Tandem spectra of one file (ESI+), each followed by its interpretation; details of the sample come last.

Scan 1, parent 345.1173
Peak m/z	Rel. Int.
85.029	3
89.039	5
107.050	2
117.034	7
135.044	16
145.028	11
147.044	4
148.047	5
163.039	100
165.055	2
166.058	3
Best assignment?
Ion C15H21O9+, likely [M+H]+ of C15H20O9; structure open. (p = 0.96). CE 27.5.
Chance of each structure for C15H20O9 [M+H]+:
O=C(C=Cc1ccc(O)c(O)c1)OCC(O)C(O)C(O)C(O)CO (in silico) 0.07
O=C(C=Cc1ccc(O)c(O)c1)C(O)C(O)C(O)C(O)C(O)CO (in silico) 0.03
none of these 0.90
Peak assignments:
89.039 = C7H5+
117.034 = C8H5O+
135.044 = C8H7O2+
145.028 = C9H5O2+
163.039 = C9H7O3+

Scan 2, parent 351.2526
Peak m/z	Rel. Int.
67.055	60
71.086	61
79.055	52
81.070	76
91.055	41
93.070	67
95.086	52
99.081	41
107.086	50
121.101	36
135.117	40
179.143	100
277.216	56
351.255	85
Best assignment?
Composition C21H35O4+; not identified further. (p = 1.00). CE 27.5.
Peak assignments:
67.055 = C5H7+
71.086 = C5H11+
79.055 = C6H7+
81.070 = C6H9+
91.055 = C7H7+
93.070 = C7H9+
95.086 = C7H11+
99.081 = C6H11O+
107.086 = C8H11+
121.101 = C9H13+
135.117 = C10H15+
179.143 = C12H19O+
277.216 = C18H29O2+
351.255 = C21H35O4+ (precursor)

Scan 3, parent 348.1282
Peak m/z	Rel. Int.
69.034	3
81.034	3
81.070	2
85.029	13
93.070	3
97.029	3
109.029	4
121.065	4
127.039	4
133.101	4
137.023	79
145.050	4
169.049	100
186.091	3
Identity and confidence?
Ion C14H22NO9+, likely [M+NH4]+ of C14H18O9; structure open. (p = 0.97). CE 27.5.
Chance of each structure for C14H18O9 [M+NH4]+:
COC(=O)c1cccc(OC2OC(CO)C(O)C(O)C2O)c1O 0.05
COC(=O)c1cccc(O)c1OC1OC(CO)C(O)C(O)C1O (in silico) 0.05
Methyl 6-glucosyloxysalicylate, COC(=O)c1c(O)cccc1OC1OC(CO)C(O)C(O)C1O 0.04
none of these 0.86
Peak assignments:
85.029 = C4H5O2+
127.039 = C6H7O3+
137.023 = C7H5O3+
169.049 = C8H9O4+

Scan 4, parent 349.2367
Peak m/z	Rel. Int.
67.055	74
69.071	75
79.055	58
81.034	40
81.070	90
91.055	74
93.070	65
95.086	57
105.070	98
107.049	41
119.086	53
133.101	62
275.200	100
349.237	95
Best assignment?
Composition C21H33O4+; not identified further. (p = 1.00). CE 27.5.
Chance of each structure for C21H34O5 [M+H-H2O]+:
CCC=CCC1C(=O)C=CC1CCCCCCCC(=O)OCC(O)CO 0.38
none of these 0.62
Peak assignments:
67.055 = C5H7+
69.071 = C5H9+
79.055 = C6H7+
81.034 = C5H5O+
81.070 = C6H9+
91.055 = C7H7+
93.070 = C7H9+
95.086 = C7H11+
105.070 = C8H9+
107.049 = C7H7O+
119.086 = C9H11+
133.101 = C10H13+
275.200 = C18H27O2+
349.237 = C21H33O4+ (precursor)

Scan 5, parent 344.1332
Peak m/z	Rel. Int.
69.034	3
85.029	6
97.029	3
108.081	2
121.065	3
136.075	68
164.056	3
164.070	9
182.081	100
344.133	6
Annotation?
Composition C15H22NO8+; not identified further. (p = 1.00). CE 27.5.
Chance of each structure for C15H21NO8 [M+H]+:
beta-Glucopyranosyl-O-tyrosine, NC(Cc1ccc(OC2OC(CO)C(O)C(O)C2O)cc1)C(=O)O 0.24
none of these 0.76
Peak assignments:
85.029 = C4H5O2+
136.075 = C8H10NO+
164.070 = C9H10NO2+
182.081 = C9H12NO3+
344.133 = C15H22NO8+ (precursor)

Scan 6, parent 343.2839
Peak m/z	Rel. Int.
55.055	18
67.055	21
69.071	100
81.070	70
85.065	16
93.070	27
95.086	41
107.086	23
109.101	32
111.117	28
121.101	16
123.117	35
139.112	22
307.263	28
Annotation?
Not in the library, but it fragments like FA 18:1;O2 offset by +28.0313 = +C2H4. That gives C20H38O4 ([M+H]+). Reads as C2H4 more (chain two carbons longer, or two methyls). The scaffold is a hypothesis. CE 27.5.
Peak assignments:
55.055 = C4H7+
67.055 = C5H7+
69.071 = C5H9+
81.070 = C6H9+
85.065 = C5H9O+
93.070 = C7H9+
95.086 = C7H11+
107.086 = C8H11+
109.101 = C8H13+
111.117 = C8H15+
121.101 = C9H13+
123.117 = C9H15+
139.112 = C9H15O+
307.263 = C20H35O2+

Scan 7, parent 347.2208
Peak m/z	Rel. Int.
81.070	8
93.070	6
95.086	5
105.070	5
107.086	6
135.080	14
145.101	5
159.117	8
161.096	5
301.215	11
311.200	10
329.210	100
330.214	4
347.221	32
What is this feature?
Ion C21H31O4+, likely [M+H]+ of C21H30O4; structure open. (p = 0.86). CE 27.5.
Chance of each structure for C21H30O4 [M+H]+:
CC12CC(=O)C3C(CCC4CC5OC5CC43C)C1CCC2C(=O)CO 0.05
Corticosterone, CC12CCC(=O)C=C1CCC1C2C(O)CC2(C)C(C(=O)CO)CCC12 0.04
CC(C)=CC1OC(C)(CCC(=O)O)C2=C1C(C)C1CCC(C)C1C2=O 0.04
CC1=C2C(C)C(=O)C3(C)C(=CC(O)(CC1)C2(C)C)C1COC1CC3O 0.03
none of these 0.84
Peak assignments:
81.070 = C6H9+
93.070 = C7H9+
95.086 = C7H11+
105.070 = C8H9+
107.086 = C8H11+
135.080 = C9H11O+
145.101 = C11H13+
159.117 = C12H15+
161.096 = C11H13O+
301.215 = C20H29O2+
311.200 = C21H27O2+
329.210 = C21H29O3+
347.221 = C21H31O4+ (precursor)

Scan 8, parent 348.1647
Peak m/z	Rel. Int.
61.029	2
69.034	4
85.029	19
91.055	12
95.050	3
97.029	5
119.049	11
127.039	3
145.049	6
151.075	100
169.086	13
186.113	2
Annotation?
Level 3: C15H22O8 | [M+NH4]+ | Homovanillyl alcohol 4-O-glucoside or isomer | COc1cc(CCO)ccc1OC1OC(CO)C(O)C(O)C1O. Belongs to Organic oxygen compounds > Organooxygen compounds. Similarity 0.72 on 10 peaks. CE 27.5.
Peak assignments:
85.029 = C4H5O2+
91.055 = C7H7+
119.049 = C8H7O+
145.049 = C6H9O4+
151.075 = C9H11O2+
169.086 = C9H13O3+

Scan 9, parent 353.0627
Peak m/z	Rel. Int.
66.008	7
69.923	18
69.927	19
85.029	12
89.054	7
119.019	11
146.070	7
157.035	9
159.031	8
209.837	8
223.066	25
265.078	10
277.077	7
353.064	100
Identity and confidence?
No annotation. CE 27.5.

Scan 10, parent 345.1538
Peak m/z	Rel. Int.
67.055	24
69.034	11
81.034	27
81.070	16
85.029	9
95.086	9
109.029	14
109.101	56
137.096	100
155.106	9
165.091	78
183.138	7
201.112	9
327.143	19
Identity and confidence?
Composition C16H25O8+; not identified further. (p = 0.98). CE 27.5.
Peak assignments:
67.055 = C5H7+
69.034 = C4H5O+
81.034 = C5H5O+
81.070 = C6H9+
85.029 = C4H5O2+
95.086 = C7H11+
109.029 = C6H5O2+
109.101 = C8H13+
137.096 = C9H13O+
155.106 = C9H15O2+
165.091 = C10H13O2+
183.138 = C11H19O2+
201.112 = C10H17O4+
327.143 = C16H23O7+

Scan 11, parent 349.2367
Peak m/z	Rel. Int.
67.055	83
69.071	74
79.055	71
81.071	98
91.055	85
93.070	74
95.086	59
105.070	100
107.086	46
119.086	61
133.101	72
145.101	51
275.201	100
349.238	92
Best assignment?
Composition C21H33O4+; not identified further. (p = 1.00). CE 27.5.
Chance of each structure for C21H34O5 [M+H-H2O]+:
CCC=CCC1C(=O)C=CC1CCCCCCCC(=O)OCC(O)CO 0.38
none of these 0.62
Peak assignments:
67.055 = C5H7+
69.071 = C5H9+
79.055 = C6H7+
81.071 = C6H9+
91.055 = C7H7+
93.070 = C7H9+
95.086 = C7H11+
105.070 = C8H9+
107.086 = C8H11+
119.086 = C9H11+
133.101 = C10H13+
145.101 = C11H13+
275.201 = C18H27O2+
349.238 = C21H33O4+ (precursor)

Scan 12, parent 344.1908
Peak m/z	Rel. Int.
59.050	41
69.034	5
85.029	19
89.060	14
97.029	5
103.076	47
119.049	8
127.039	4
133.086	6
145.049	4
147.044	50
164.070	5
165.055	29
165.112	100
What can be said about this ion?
Ion C13H30NO9+, likely [M+NH4]+ of C13H26O9; structure open. Class: Organooxygen compounds. (p = 0.99). CE 27.5.
Chance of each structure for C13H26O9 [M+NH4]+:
COCCOCCOCCOC1OC(CO)C(O)C(O)C1O (in silico) 0.21
none of these 0.79
Peak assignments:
59.050 = C3H7O+
69.034 = C4H5O+
85.029 = C4H5O2+
89.060 = C4H9O2+
97.029 = C5H5O2+
103.076 = C5H11O2+
119.049 = C8H7O+
133.086 = C6H13O3+
147.044 = C9H7O2+
164.070 = C9H10NO2+
165.055 = C9H9O3+
165.112 = C7H17O4+

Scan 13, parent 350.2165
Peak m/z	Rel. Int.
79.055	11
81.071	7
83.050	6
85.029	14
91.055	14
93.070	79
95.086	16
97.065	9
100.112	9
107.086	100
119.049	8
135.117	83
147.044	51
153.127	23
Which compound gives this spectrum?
Composition C16H32NO7+; not identified further. Class: Prenol lipids. (p = 1.00). CE 27.5.
Peak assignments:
79.055 = C6H7+
81.071 = C6H9+
83.050 = C5H7O+
85.029 = C4H5O2+
91.055 = C7H7+
93.070 = C7H9+
95.086 = C7H11+
97.065 = C6H9O+
107.086 = C8H11+
119.049 = C8H7O+
135.117 = C10H15+
147.044 = C9H7O2+
153.127 = C10H17O+

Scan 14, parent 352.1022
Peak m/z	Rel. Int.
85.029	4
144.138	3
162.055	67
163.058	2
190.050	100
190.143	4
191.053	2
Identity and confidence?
Ion C16H18NO8+, likely [M+H]+ of C16H17NO8; structure open. (p = 0.99). CE 27.5.
Peak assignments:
162.055 = C9H8NO2+
190.050 = C10H8NO3+

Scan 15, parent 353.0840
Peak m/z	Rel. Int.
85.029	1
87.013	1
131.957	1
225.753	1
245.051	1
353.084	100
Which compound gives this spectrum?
No annotation. CE 27.5.

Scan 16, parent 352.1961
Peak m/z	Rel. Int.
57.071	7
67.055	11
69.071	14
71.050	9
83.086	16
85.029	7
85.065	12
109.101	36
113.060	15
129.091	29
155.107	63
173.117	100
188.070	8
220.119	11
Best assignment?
Ion C15H30NO8+, likely [M+NH4]+ of C15H26O8; structure open. (p = 0.98). CE 27.5.
Peak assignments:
57.071 = C4H9+
67.055 = C5H7+
69.071 = C5H9+
71.050 = C4H7O+
83.086 = C6H11+
85.029 = C4H5O2+
85.065 = C5H9O+
109.101 = C8H13+
113.060 = C6H9O2+
129.091 = C7H13O2+
155.107 = C9H15O2+
173.117 = C9H17O3+
188.070 = C11H10NO2+

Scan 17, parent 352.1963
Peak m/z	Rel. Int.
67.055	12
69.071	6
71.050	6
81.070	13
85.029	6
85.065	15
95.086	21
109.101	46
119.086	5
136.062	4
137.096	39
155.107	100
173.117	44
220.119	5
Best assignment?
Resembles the [M+NH4]+ spectrum of [(2S,3R,4S,5S,6R)-3,4,5-trihydroxy-6-(hydroxymethyl)oxan-2-yl] (2E,6E)-8-hydroxy-2,6-dimethylocta-2,6-dienoate (CC(=CCO)CCC=C(C)C(=O)OC1OC(CO)C(O)C(O)C1O, m/z 364.1966); the precursor differs by -C. Formula C15H26O8, [M+NH4]+. The formula is firmer than the structure. CE 27.5.
Peak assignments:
67.055 = C5H7+
69.071 = C5H9+
81.070 = C6H9+
85.029 = C4H5O2+
85.065 = C5H9O+
95.086 = C7H11+
109.101 = C8H13+
119.086 = C9H11+
137.096 = C9H13O+
155.107 = C9H15O2+
173.117 = C9H17O3+

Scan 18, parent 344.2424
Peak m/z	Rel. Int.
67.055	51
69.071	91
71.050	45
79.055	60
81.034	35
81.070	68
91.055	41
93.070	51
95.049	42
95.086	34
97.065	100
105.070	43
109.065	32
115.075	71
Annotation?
Ion C18H34NO5+, likely [M+NH4]+ of C18H30O5; structure open. (p = 0.98). CE 27.5.
Peak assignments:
67.055 = C5H7+
69.071 = C5H9+
71.050 = C4H7O+
79.055 = C6H7+
81.034 = C5H5O+
81.070 = C6H9+
91.055 = C7H7+
93.070 = C7H9+
95.049 = C6H7O+
95.086 = C7H11+
97.065 = C6H9O+
105.070 = C8H9+
109.065 = C7H9O+
115.075 = C6H11O2+

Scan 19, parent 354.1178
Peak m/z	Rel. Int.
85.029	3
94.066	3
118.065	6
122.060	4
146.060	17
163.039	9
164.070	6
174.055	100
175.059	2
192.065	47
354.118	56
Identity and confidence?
Composition C16H20NO8+; not identified further. (p = 1.00). CE 27.5.
Peak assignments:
118.065 = C8H8N+
122.060 = C7H8NO+
146.060 = C9H8NO+
163.039 = C9H7O3+
164.070 = C9H10NO2+
174.055 = C10H8NO2+
192.065 = C10H10NO3+
354.118 = C16H20NO8+ (precursor)

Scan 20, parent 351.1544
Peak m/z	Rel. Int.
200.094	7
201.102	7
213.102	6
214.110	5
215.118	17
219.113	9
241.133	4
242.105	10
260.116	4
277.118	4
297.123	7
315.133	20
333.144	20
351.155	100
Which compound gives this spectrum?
Ion C17H23N2O6+, likely [M+H]+ of C17H22N2O6; structure open. (p = 0.79). CE 27.5.
Peak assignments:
200.094 = C12H12N2O+•
201.102 = C12H13N2O+
213.102 = C13H13N2O+
214.110 = C13H14N2O+•
215.118 = C13H15N2O+
219.113 = C12H15N2O2+
241.133 = C15H17N2O+
242.105 = C14H14N2O2+•
260.116 = C14H16N2O3+•
277.118 = C14H17N2O4+
297.123 = C17H17N2O3+
315.133 = C17H19N2O4+
333.144 = C17H21N2O5+
351.155 = C17H23N2O6+ (precursor)

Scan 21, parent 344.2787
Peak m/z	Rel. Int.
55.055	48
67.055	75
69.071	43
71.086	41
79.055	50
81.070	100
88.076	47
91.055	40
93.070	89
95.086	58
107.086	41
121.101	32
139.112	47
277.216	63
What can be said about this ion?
Composition C19H38NO4+; not identified further. (p = 1.00). CE 27.5.
Peak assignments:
55.055 = C4H7+
67.055 = C5H7+
69.071 = C5H9+
71.086 = C5H11+
79.055 = C6H7+
81.070 = C6H9+
91.055 = C7H7+
93.070 = C7H9+
95.086 = C7H11+
107.086 = C8H11+
121.101 = C9H13+
139.112 = C9H15O+
277.216 = C18H29O2+

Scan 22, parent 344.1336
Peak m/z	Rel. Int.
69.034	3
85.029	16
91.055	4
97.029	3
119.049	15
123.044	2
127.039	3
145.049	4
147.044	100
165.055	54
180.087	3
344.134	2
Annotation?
Ion C15H22NO8+, likely [M+NH4]+ of C15H18O8; structure open. (p = 1.00). CE 27.5.
Chance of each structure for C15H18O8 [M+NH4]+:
O=C(O)C=Cc1ccc(OC2OC(CO)C(O)C(O)C2O)cc1 0.30
Coumaroyl Hexoside, O=C(C=Cc1ccc(O)cc1)OC1OC(CO)C(O)C(O)C1O 0.08
O=C(O)C=Cc1ccccc1OC1OC(CO)C(O)C(O)C1O 0.05
none of these 0.57
Peak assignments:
85.029 = C4H5O2+
91.055 = C7H7+
119.049 = C8H7O+
145.049 = C6H9O4+
147.044 = C9H7O2+
165.055 = C9H9O3+
344.134 = C15H22NO8+ (precursor)

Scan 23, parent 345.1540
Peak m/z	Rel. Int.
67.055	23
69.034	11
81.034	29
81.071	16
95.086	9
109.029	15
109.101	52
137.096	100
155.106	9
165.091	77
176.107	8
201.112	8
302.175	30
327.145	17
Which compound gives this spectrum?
Composition C16H25O8+; not identified further. (p = 0.98). CE 27.5.
Peak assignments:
67.055 = C5H7+
69.034 = C4H5O+
81.034 = C5H5O+
81.071 = C6H9+
95.086 = C7H11+
109.029 = C6H5O2+
109.101 = C8H13+
137.096 = C9H13O+
155.106 = C9H15O2+
165.091 = C10H13O2+
201.112 = C10H17O4+
327.145 = C16H23O7+

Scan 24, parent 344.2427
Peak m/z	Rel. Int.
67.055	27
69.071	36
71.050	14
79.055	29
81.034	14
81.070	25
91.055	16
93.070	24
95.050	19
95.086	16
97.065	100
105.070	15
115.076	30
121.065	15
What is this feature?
Ion C18H34NO5+, likely [M+NH4]+ of C18H30O5; structure open. (p = 0.98). CE 27.5.
Peak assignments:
67.055 = C5H7+
69.071 = C5H9+
71.050 = C4H7O+
79.055 = C6H7+
81.034 = C5H5O+
81.070 = C6H9+
91.055 = C7H7+
93.070 = C7H9+
95.050 = C6H7O+
95.086 = C7H11+
97.065 = C6H9O+
105.070 = C8H9+
115.076 = C6H11O2+
121.065 = C8H9O+

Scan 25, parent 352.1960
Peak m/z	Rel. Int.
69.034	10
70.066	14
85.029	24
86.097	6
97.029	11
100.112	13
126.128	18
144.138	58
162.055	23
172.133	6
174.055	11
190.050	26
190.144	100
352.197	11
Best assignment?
Ion C15H30NO8+, likely [M+H]+ of C15H29NO8; structure open. (p = 0.96). CE 27.5.
Peak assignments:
69.034 = C4H5O+
70.066 = C4H8N+
85.029 = C4H5O2+
86.097 = C5H12N+
97.029 = C5H5O2+
100.112 = C6H14N+
126.128 = C8H16N+
144.138 = C8H18NO+
162.055 = C9H8NO2+
172.133 = C9H18NO2+
174.055 = C10H8NO2+
190.050 = C10H8NO3+
190.144 = C9H20NO3+
352.197 = C15H30NO8+ (precursor)

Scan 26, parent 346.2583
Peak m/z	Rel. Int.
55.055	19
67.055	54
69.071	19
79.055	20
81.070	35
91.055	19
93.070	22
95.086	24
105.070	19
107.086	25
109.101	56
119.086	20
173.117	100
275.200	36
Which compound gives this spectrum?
Ion C18H36NO5+, likely [M+NH4]+ of C18H32O5; structure open. Class: Fatty Acyls. (p = 0.96). CE 27.5.
Peak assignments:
55.055 = C4H7+
67.055 = C5H7+
69.071 = C5H9+
79.055 = C6H7+
81.070 = C6H9+
91.055 = C7H7+
93.070 = C7H9+
95.086 = C7H11+
105.070 = C8H9+
107.086 = C8H11+
109.101 = C8H13+
119.086 = C9H11+
173.117 = C9H17O3+
275.200 = C18H27O2+

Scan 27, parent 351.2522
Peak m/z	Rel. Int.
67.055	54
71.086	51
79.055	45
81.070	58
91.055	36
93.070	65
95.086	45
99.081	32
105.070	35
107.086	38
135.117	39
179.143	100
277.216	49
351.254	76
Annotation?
Composition C21H35O4+; not identified further. (p = 1.00). CE 27.5.
Peak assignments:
67.055 = C5H7+
71.086 = C5H11+
79.055 = C6H7+
81.070 = C6H9+
91.055 = C7H7+
93.070 = C7H9+
95.086 = C7H11+
99.081 = C6H11O+
105.070 = C8H9+
107.086 = C8H11+
135.117 = C10H15+
179.143 = C12H19O+
277.216 = C18H29O2+
351.254 = C21H35O4+ (precursor)

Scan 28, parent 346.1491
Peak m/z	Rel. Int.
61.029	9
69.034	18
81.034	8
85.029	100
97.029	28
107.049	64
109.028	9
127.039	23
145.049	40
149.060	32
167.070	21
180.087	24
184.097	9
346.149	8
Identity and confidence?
Composition C15H24NO8+; not identified further. Class: Organooxygen compounds. (p = 1.00). CE 27.5.
Peak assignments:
61.029 = C2H5O2+
69.034 = C4H5O+
81.034 = C5H5O+
85.029 = C4H5O2+
97.029 = C5H5O2+
107.049 = C7H7O+
109.028 = C6H5O2+
127.039 = C6H7O3+
145.049 = C6H9O4+
149.060 = C9H9O2+
167.070 = C9H11O3+
180.087 = C6H14NO5+
184.097 = C9H14NO3+
346.149 = C15H24NO8+ (precursor)

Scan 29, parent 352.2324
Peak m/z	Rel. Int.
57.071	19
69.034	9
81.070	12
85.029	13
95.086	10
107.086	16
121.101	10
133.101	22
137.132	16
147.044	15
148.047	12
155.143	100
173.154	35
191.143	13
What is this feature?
Ion C16H34NO7+, likely [M+NH4]+ of C16H30O7; structure open. (p = 0.96). CE 27.5.
Peak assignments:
57.071 = C4H9+
69.034 = C4H5O+
81.070 = C6H9+
85.029 = C4H5O2+
95.086 = C7H11+
107.086 = C8H11+
121.101 = C9H13+
133.101 = C10H13+
137.132 = C10H17+
147.044 = C9H7O2+
155.143 = C10H19O+
173.154 = C10H21O2+
191.143 = C13H19O+

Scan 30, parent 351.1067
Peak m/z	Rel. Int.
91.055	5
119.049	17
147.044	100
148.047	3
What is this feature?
Composition C17H19O8+; not identified further. Class: Cinnamic acids and derivatives. (p = 1.00). CE 27.5.
Peak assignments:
91.055 = C7H7+
119.049 = C8H7O+
147.044 = C9H7O2+

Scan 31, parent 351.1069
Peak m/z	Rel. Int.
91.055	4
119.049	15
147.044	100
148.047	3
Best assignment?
Composition C17H19O8+; not identified further. Class: Cinnamic acids and derivatives. (p = 1.00). CE 27.5.
Peak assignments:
91.055 = C7H7+
119.049 = C8H7O+
147.044 = C9H7O2+

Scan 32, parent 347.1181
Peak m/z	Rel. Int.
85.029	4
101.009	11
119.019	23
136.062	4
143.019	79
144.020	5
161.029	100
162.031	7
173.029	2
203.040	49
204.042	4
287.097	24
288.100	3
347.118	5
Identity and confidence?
No annotation. CE 27.5.

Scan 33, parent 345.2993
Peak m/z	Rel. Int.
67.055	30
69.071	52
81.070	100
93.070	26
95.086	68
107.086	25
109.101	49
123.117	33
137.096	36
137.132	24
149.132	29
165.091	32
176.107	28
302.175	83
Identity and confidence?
Composition C20H41O4+; not identified further. (p = 0.99). CE 27.5.
Peak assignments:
67.055 = C5H7+
69.071 = C5H9+
81.070 = C6H9+
93.070 = C7H9+
95.086 = C7H11+
107.086 = C8H11+
109.101 = C8H13+
123.117 = C9H15+
137.096 = C9H13O+
137.132 = C10H17+
149.132 = C11H17+
